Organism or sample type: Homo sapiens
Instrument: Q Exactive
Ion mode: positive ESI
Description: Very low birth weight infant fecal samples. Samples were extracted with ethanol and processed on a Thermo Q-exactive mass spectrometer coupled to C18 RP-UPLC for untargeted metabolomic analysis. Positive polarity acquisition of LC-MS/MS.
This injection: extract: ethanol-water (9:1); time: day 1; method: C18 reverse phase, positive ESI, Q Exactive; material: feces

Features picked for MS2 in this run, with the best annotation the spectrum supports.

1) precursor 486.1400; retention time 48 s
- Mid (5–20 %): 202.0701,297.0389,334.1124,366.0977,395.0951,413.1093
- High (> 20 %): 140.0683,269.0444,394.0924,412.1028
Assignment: Unknown.

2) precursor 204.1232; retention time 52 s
- Mid (5–20 %): 99.0806 [C6H11O+],123.0805 [C8H11O+]
- High (> 20 %): 81.0701 [C6H9+],109.0650 [C7H9O+],126.0551,127.0755 [C7H11O2+],138.0551,141.0911 [C8H13O2+],169.0862 [C9H13O3+],187.0966 [C9H15O4+]
Assignment: Composition C9H18NO4+; not identified further. Confidence 1.00.

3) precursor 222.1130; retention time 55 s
- High (> 20 %): 73.0288 [C3H5O2+],89.0599,105.0337 [C7H5O+],119.0493 [C8H7O+],144.0810 [C10H10N+],149.0126,176.1071 [C11H14NO+],178.1228 [C11H16NO+],186.0902,222.1130 [C12H16NO3+ (precursor)]
Assignment: C12H16NO3+; most likely C12H15NO3 as [M+H]+. No structure assigned. Confidence 0.92.

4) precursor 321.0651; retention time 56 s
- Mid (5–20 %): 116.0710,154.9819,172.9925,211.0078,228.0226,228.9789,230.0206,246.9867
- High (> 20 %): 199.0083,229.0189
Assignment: No confident match or formula.

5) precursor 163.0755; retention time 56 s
- Low (≤ 5 %): 84.0152,133.0079
- Mid (5–20 %): 97.0078,106.0370,116.9663,139.9823,145.0078,151.0184
- High (> 20 %): 105.0337 [C7H5O+],163.0756 [C10H11O2+ (precursor)]
Assignment: Composition C10H11O2+; not identified further. May be an in-source fragment. Confidence 1.00.

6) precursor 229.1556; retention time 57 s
- Mid (5–20 %): 70.0655 [C4H8N+],135.0234,155.0297,173.0393,229.1550 [C11H21N2O3+ (precursor)]
- High (> 20 %): 86.0966 [C5H12N+],116.0708 [C5H10NO2+],154.9819,199.0082,209.0603
Assignment: C11H21N2O3+; most likely C11H20N2O3 as [M+H]+. No structure assigned. Confidence 0.97.
Ranked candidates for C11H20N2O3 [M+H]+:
Leucylproline, CC(C)CC(N)C(=O)N1CCCC1C(=O)O, p=0.18
H-Ile-Pro-OH, CCC(C)C(N)C(=O)N1CCCC1C(=O)O, p=0.12
other, p=0.70

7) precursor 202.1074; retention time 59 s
- Mid (5–20 %): 99.0442 [C5H7O2+],111.0805 [C7H11O+],121.0651 [C8H9O+],149.0600 [C9H9O2+],186.0848,202.1072 [C9H16NO4+ (precursor)]
- High (> 20 %): 125.0599 [C7H9O2+],139.0755 [C8H11O2+],167.0705 [C9H11O3+],185.0811 [C9H13O4+]
Assignment: Composition C9H16NO4+; not identified further. Confidence 1.00.

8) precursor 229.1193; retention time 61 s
- Mid (5–20 %): 86.0966 [C5H12N+],138.0915 [C8H12NO+],184.1166,209.0602,229.1211 [C10H17N2O4+ (precursor)]
- High (> 20 %): 72.0812 [C4H10N+],84.0446 [C4H6NO+],116.0707 [C5H10NO2+],118.0863 [C5H12NO2+],183.1130 [C9H15N2O2+]
Assignment: Composition C10H17N2O4+; not identified further. Confidence 1.00.
Ranked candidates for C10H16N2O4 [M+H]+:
Pyroglutamylvaline, CC(C)C(NC(=O)C1CCC(=O)N1)C(=O)O, p=0.29
3-(3,6-dioxo-5-propan-2-ylpiperazin-2-yl)propanoic acid, CC(C)C1NC(=O)C(CCC(=O)O)NC1=O, p=0.07
other, p=0.64

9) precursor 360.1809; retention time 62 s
- Mid (5–20 %): 140.0681,149.0128,149.0601 [C9H9O2+],164.0790,175.0346,260.1129,341.1013
- High (> 20 %): 105.0336 [C7H5O+],163.0756 [C10H11O2+],285.0754
Assignment: Composition C20H26NO5+; not identified further. Confidence 0.98.

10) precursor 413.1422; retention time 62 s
- Low (≤ 5 %): 183.0993 [C8H16NaO3+],189.0528 [C9H10NaO3+],252.0931,253.1032 [C11H18NaO5+],293.9722
- Mid (5–20 %): 140.0684,185.0426 [C6H10NaO5+],250.0817 [C11H15NaO5+•],251.0884 [C11H16NaO5+]
- High (> 20 %): 413.1421 [C17H26NaO10+ (precursor)]
Assignment: C17H26NaO10+; most likely C17H26O10 as [M+Na]+. No structure assigned. Confidence 0.97.
Ranked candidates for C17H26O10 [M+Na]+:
COc1cc(CC(O)CO)cc(OC)c1OC1OC(CO)C(O)C(O)C1O, p=0.48
other, p=0.52

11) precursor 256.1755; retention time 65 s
- Low (≤ 5 %): 90.0631,107.0704,134.0893,195.1228
- Mid (5–20 %): 151.0967 [C6H15O4+ (piece *OCCOCCOCCO)],177.1123 [C8H17O4+ (piece *CCOCCOCCOCCO)],240.1525
- High (> 20 %): 89.0599 [C4H9O2+ (piece *CCOCCO)],133.0860 [C6H13O3+ (piece *CCOCCOCCO)],239.1491 [C10H23O6+]
Assignment: Best structure, with high confidence: pentaethylene glycol, OCCOCCOCCOCCOCCO (C10H22O6, [M+NH4]+). Confidence 0.91.
Ranked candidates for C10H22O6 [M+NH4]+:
pentaethylene glycol, OCCOCCOCCOCCOCCO, p=0.91
other, p=0.09

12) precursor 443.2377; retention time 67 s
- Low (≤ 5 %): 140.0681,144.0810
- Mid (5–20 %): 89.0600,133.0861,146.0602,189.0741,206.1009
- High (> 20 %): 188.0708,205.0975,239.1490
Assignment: Unknown.

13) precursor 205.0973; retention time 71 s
- Low (≤ 5 %): 132.0809 [C9H10N+],170.0602 [C11H8NO+]
- Mid (5–20 %): 118.0652 [C8H8N+],144.0809 [C10H10N+],147.0637,159.0919 [C10H11N2+],189.0741
- High (> 20 %): 146.0602 [C9H8NO+],188.0707 [C11H10NO2+]
Assignment: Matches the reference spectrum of Tryptophan. Formula C11H12N2O2, ion [M+H]+, structure NC(Cc1c[nH]c2ccccc12)C(=O)O. Ambiguous: O=C(O)CNCc1c[nH]c2ccccc12 fits too.

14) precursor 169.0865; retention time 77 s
- High (> 20 %): 81.0702 [C6H9+],109.0286 [C6H5O2+],109.0649 [C7H9O+],113.9638,123.0806 [C8H11O+],133.0649 [C9H9O+],141.0547 [C7H9O3+],146.9739,151.0756 [C9H11O2+],164.9847
Assignment: C9H13O3+; most likely C9H12O3 as [M+H]+. No structure assigned. Confidence 0.91.

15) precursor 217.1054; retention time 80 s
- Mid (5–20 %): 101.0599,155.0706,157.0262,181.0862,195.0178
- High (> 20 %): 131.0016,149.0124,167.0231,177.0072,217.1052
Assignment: Unknown.

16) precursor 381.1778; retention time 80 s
- Low (≤ 5 %): 183.0771 [C8H11N2O3+],214.1274
- Mid (5–20 %): 71.0688,116.0709 [C5H10NO2+],140.0681,266.1134 [C12H16N3O4+]
- High (> 20 %): 70.0655 [C4H8N+],213.1237 [C10H17N2O3+]
Assignment: C17H25N4O6+; most likely C17H24N4O6 as [M+H]+. No structure assigned. Class: Polypeptides. Confidence 0.99.
Ranked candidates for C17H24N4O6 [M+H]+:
O=C1CCC(C(=O)NCC(=O)N2CCCC2C(=O)N2CCCC2C(=O)O)N1 (in silico), p=0.20
other, p=0.80

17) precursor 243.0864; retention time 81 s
- Mid (5–20 %): 137.0599 [C8H9O2+],165.0550 [C9H9O3+],195.0654 [C10H11O4+],225.0759 [C11H13O5+],243.0862 [C11H15O6+ (precursor)]
- High (> 20 %): 140.0469 [C7H8O3+•],155.0705 [C8H11O3+],181.0497 [C9H9O4+],193.0497 [C10H9O4+],207.0653 [C11H11O4+]
Assignment: C11H15O6+; most likely C11H14O6 as [M+H]+. No structure assigned. Class: Organooxygen compounds. Confidence 0.99.
Ranked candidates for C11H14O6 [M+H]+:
2,3-dihydroxy-1-(4-hydroxy-3,5-dimethoxyphenyl)propan-1-one, COc1cc(C(=O)C(O)CO)cc(OC)c1O, p=0.48
methyl 2-hydroxy-2-(4-hydroxy-3,5-dimethoxyphenyl)acetate, COC(=O)C(O)c1cc(OC)c(O)c(OC)c1, p=0.04
other, p=0.48

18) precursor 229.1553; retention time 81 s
- Mid (5–20 %): 70.0655 [C4H8N+],117.0742,135.0234,154.9820,155.0299,199.0083,229.1553 [C11H21N2O3+ (precursor)]
- High (> 20 %): 86.0967 [C5H12N+],116.0708 [C5H10NO2+],209.0604
Assignment: C11H21N2O3+; most likely C11H20N2O3 as [M+H]+. No structure assigned. Class: Carboxylic acids and derivatives. Confidence 0.98.
Ranked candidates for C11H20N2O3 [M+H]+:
Leucylproline, CC(C)CC(N)C(=O)N1CCCC1C(=O)O, p=0.18
H-Ile-Pro-OH, CCC(C)C(N)C(=O)N1CCCC1C(=O)O, p=0.12
other, p=0.70

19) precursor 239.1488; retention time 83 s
- Mid (5–20 %): 59.0497 [C3H7O+],73.0288 [C3H5O2+],163.9769,195.1229 [C8H19O5+],239.1496 [C10H23O6+ (precursor)]
- High (> 20 %): 89.0599 [C4H9O2+],105.0337 [C7H5O+],133.0861 [C6H13O3+],163.0757,177.9925
Assignment: Composition C10H23O6+; not identified further. May be an in-source fragment. Confidence 1.00.

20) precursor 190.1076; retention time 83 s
- Mid (5–20 %): 81.0702 [C6H9+],109.0650 [C7H9O+],111.0442 [C6H7O2+],127.0756 [C7H11O2+],138.0632,167.9771,174.0847
- High (> 20 %): 137.0599 [C8H9O2+],155.0705 [C8H11O3+],173.0811 [C8H13O4+]
Assignment: C8H16NO4+; most likely C8H12O4 as [M+NH4]+. No structure assigned. Confidence 0.95.

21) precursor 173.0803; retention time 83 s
- Mid (5–20 %): 146.0602,149.0124,150.0145,155.0705 [C8H11O3+]
- High (> 20 %): 81.0702 [C6H9+],109.0650 [C7H9O+],111.0442 [C6H7O2+],127.0755 [C7H11O2+],137.0599 [C8H9O2+],173.0795 [C8H13O4+ (precursor)]
Assignment: Composition C8H13O4+; not identified further. Confidence 1.00.

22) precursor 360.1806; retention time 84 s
- Low (≤ 5 %): 123.1168,164.1071
- Mid (5–20 %): 140.0684,149.0603 [C9H9O2+],164.0787,200.1282 [C10H18NO3+],307.1648
- High (> 20 %): 102.0916,105.0337 [C7H5O+],163.0757 [C10H11O2+]
Assignment: Composition C20H26NO5+; not identified further. Confidence 1.00.

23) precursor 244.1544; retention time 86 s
- High (> 20 %): 85.0286 [C4H5O2+],140.0469 [C7H8O3+•],155.0705 [C8H11O3+],181.0497,185.0812 [C9H13O4+],193.0498,198.9891,207.0655,225.0762,244.1543 [C12H22NO4+ (precursor)]
Assignment: acylcarnitine; CAR 5:1; C12H21NO4; [M+H]+.

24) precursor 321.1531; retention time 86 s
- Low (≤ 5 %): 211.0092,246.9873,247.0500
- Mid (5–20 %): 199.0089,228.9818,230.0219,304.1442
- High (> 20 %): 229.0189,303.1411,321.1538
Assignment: Unknown.

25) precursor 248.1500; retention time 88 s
- Mid (5–20 %): 107.0856 [C8H11+]
- High (> 20 %): 60.0813,85.0651 [C5H9O+],124.0871,125.0967 [C8H13O+],146.0604,167.1070 [C10H15O2+],185.1177 [C10H17O3+],188.0711,195.1022 [C11H15O3+]
Assignment: Composition C11H22NO5+; not identified further. Confidence 1.00.

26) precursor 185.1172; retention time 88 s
- Mid (5–20 %): 84.9600
- High (> 20 %): 81.0702 [C6H9+],85.0651 [C5H9O+],107.0857 [C8H11+],109.0650 [C7H9O+],121.1015 [C9H13+],125.0964 [C8H13O+],131.0858 [C10H11+],149.0965 [C10H13O+],167.1070 [C10H15O2+]
Assignment: Composition C10H17O3+; not identified further. Confidence 0.99.

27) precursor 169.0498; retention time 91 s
- Mid (5–20 %): 81.0702 [C6H9+],95.0857,126.0314 [C6H6O3+•],142.0582,146.9738,151.0757
- High (> 20 %): 109.0286 [C6H5O2+],123.0806,141.0548 [C7H9O3+],169.0499 [C8H9O4+ (precursor)]
Assignment: C8H9O4+; most likely C8H8O4 as [M+H]+. No structure assigned. Confidence 0.96.
Ranked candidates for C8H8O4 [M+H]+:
2,6-Dimethoxyquinone, COC1=CC(=O)C=C(OC)C1=O, p=0.18
2,5-Dimethoxy-1,4-benzoquinone, COC1=CC(=O)C(OC)=CC1=O, p=0.14
4,5-dimethoxycyclohexa-3,5-diene-1,2-dione, COC1=CC(=O)C(=O)C=C1OC, p=0.05
3,5-dimethoxycyclohexa-3,5-diene-1,2-dione, COC1=CC(=O)C(=O)C(OC)=C1, p=0.04
other, p=0.59

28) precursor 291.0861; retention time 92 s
- Low (≤ 5 %): 124.0475,151.0393 [C8H7O3+],161.0600 [C10H9O2+],291.0863 [C15H15O6+ (precursor)]
- Mid (5–20 %): 140.0425,147.0443 [C9H7O2+],165.0550 [C9H9O3+],207.0655 [C11H11O4+]
- High (> 20 %): 123.0442 [C7H7O2+],139.0392 [C7H7O3+]
Assignment: Putatively epicatechin (C15H14O6, [M+H]+): Oc1cc(O)c2c(c1)OC(c1ccc(O)c(O)c1)C(O)C2 The isomer 3`,4,4`,5,7-Pentahydroxyflavan (Oc1cc(O)c2c(c1)OC(c1ccc(O)c(O)c1)CC2O) fits about as well.

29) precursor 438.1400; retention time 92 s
- Mid (5–20 %): 151.0392 [C8H7O3+],159.0446 [C10H7O2+],163.0392 [C9H7O3+],167.0706 [C9H11O3+],177.0548 [C10H9O3+],187.0395 [C11H7O3+],290.0741
- High (> 20 %): 123.0442 [C7H7O2+],139.0391 [C7H7O3+],289.0705 [C15H13O6+]
Assignment: C20H24NO10+; most likely C20H20O10 as [M+NH4]+. No structure assigned. Confidence 0.99.

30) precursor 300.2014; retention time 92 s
- Low (≤ 5 %): 90.0630,134.0893,195.1228,239.1491,284.1783
- Mid (5–20 %): 177.1123
- High (> 20 %): 89.0598 [C4H9O2+ (piece *CCOCCO)],133.0860 [C6H13O3+ (piece *CCOCCOCCO)],283.1749 [C12H27O7+]
Assignment: Best structure, with high confidence: Hexaethylene glycol, OCCOCCOCCOCCOCCOCCO (C12H26O7, [M+NH4]+). Confidence 0.94.
Ranked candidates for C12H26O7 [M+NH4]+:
Hexaethylene glycol, OCCOCCOCCOCCOCCOCCO, p=0.94
other, p=0.06

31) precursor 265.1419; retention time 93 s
- High (> 20 %): 119.0858 [C9H11+],135.0806 [C9H11O+],175.0757 [C11H11O2+],175.1118 [C12H15O+],187.1121 [C13H15O+],201.1274 [C14H17O+],203.1068 [C13H15O2+],223.0944,247.1332 [C15H19O3+],265.1438 [C15H21O4+ (precursor)]
Assignment: Precursor ion composition C15H21O4+; no structure assigned.

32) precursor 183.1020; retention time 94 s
- High (> 20 %): 93.0701 [C7H9+],95.0857 [C7H11+],97.0650 [C6H9O+],99.0442 [C5H7O2+],123.0806 [C8H11O+],125.0599 [C7H9O2+],137.0963 [C9H13O+],155.1069 [C9H15O2+],165.0913 [C10H13O2+],183.1018 [C10H15O3+ (precursor)]
Assignment: C10H15O3+; most likely C10H14O3 as [M+H]+. No structure assigned. Confidence 0.86.

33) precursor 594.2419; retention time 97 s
- Mid (5–20 %): 209.1328 [C16H17+],336.2394,478.2615
- High (> 20 %): 126.0222 [C2H8NO3S+],208.0645 [C7H14NO4S+],235.1480 [C18H19+],317.2261 [C24H29+],335.2371 [C24H31O+],448.2526,460.2516 [C22H38NO9+]
Assignment: Composition C26H44NO10S2+; not identified further. Confidence 0.99.
Ranked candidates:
CC(CCC(=O)NCCS(=O)(=O)O)C1CCC2C3C(O)C=C4CC(OS(=O)(=O)O)CCC4(C)C3CC(O)C12C as [M+H]+, p=0.07
CC(CCC(=O)NCCS(=O)(=O)O)C1CCC2C3C(OS(=O)(=O)O)CC4CC(O)CCC4(CO)C3CC(O)C12C as [M+H-H2O]+ (in silico), p=0.03
other, p=0.90

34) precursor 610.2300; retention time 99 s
- Mid (5–20 %): 208.0646 [C7H14NO4S+],209.1334 [C16H17+],315.2113 [C24H27+],351.2332,458.2363,464.2490
- High (> 20 %): 126.0222 [C2H8NO3S+],321.2224 [C23H29O+],333.2216 [C24H29O+],476.2466 [C22H38NO10+]
Assignment: C26H44NO11S2+; most likely C26H43NO11S2 as [M+H]+. No structure assigned. Confidence 0.92.

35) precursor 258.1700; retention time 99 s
- High (> 20 %): 93.0702 [C7H9+],95.0492 [C6H7O+],102.0917,139.0757 [C8H11O2+],167.0708,185.0814 [C9H13O4+],195.1022 [C11H15O3+],217.0393,223.0974,241.1078
Assignment: Composition C13H24NO4+; not identified further. Confidence 0.92.

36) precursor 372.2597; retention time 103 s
- Low (≤ 5 %): 90.0633,134.0896,221.1392,239.1492 [C10H23O6+]
- Mid (5–20 %): 328.2051,372.2603 [C16H38NO8+ (precursor)]
- High (> 20 %): 89.0600 [C4H9O2+],133.0862 [C6H13O3+],177.1125 [C8H17O4+],327.2017 [C14H31O8+]
Assignment: C16H38NO8+; most likely C16H34O8 as [M+NH4]+. No structure assigned. Confidence 0.95.
Ranked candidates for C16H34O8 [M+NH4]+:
CCOCCOCCOCCOCCOCCOCCOCCO, p=0.20
other, p=0.80

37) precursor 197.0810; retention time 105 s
- Low (≤ 5 %): 55.0184,126.0632,151.0747 [C9H11O2+],180.0740
- Mid (5–20 %): 152.0426,197.0809 [C10H13O4+ (precursor)]
- High (> 20 %): 73.0288 [C3H5O2+],125.0599 [C7H9O2+],151.0393 [C8H7O3+],179.0706 [C10H11O3+]
Assignment: Composition C10H13O4+; not identified further. Confidence 1.00.

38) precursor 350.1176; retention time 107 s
- Low (≤ 5 %): 114.0374 [C5H8NS+],118.0654 [C8H8N+]
- Mid (5–20 %): 70.0656 [C4H8N+],107.0686,114.0010 [C4H4NOS+],164.0532 [C9H10NS+]
- High (> 20 %): 106.0654 [C7H8N+ (piece *C(N)c1ccccc1)],160.0430 [C6H10NO2S+],174.0553 [C10H8NO2+],192.0480 [C10H10NOS+]
Assignment: C16H19N3O4S, seen as [M+H]+. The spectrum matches Ampicillin, CC1(C)SC2C(NC(=O)C(N)c3ccccc3)C(=O)N2C1C(=O)O (MSI level 2).
